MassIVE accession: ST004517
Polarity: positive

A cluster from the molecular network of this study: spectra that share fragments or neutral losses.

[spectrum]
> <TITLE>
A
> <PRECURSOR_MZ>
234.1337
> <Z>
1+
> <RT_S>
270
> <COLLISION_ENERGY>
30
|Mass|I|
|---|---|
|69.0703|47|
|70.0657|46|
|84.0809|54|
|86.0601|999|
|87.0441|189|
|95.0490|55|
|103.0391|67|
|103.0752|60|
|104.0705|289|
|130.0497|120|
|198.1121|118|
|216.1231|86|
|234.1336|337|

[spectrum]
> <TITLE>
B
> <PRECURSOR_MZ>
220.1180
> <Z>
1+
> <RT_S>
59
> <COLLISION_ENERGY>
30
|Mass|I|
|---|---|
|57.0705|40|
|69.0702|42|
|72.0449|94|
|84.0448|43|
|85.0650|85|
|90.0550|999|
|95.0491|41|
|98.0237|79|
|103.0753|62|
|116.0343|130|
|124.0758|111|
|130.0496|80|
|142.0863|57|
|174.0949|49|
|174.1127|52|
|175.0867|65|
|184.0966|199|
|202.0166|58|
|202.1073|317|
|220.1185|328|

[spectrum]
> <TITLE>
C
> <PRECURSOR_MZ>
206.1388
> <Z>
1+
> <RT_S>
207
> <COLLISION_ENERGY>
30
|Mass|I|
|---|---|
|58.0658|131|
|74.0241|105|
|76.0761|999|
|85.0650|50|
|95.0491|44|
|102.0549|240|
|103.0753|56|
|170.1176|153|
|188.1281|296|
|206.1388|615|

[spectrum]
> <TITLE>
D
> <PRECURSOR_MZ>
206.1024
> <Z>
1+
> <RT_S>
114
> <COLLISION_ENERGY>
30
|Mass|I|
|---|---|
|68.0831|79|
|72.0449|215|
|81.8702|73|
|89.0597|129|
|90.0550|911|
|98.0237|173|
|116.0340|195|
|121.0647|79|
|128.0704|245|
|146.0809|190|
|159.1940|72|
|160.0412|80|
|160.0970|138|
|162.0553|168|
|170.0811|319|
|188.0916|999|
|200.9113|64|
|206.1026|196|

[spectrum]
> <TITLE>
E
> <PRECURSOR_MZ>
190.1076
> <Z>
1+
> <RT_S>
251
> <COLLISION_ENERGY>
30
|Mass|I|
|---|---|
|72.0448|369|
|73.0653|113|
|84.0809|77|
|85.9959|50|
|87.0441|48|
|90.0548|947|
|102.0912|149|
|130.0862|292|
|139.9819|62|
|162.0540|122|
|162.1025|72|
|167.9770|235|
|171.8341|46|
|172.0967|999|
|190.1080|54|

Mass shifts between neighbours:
C to A: +27.9949, +CO
C to B: +13.9792, +O -H2
D to B: +14.0156, +CH2
E to D: +15.9948, +O

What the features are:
A: C10H19NO5, seen as [M+H]+. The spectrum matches Hopantenic acid, C(C)(C)(CO)C(O)C(=O)NCCCC(=O)O (MSI level 2).
C: Level 2: Dexpanthenol | C9H19NO4 | [M+H]+ | CC(C)(CO)C(O)C(=O)NCCCO
B: The precursor loses H2O (water) to 202.1073, H4O2 (two waters) to 184.0966. pantothenic acid, C9H17NO5, [M+H]+, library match (level 2). SMILES C(CC(=O)O)NC(=O)C(O)C(C)(C)CO
D: C8H16NO5+; most likely C8H15NO5 as [M+H]+. No structure assigned. Likely class: Carboxylic acids and derivatives.
E: The ion is C8H16NO4+.
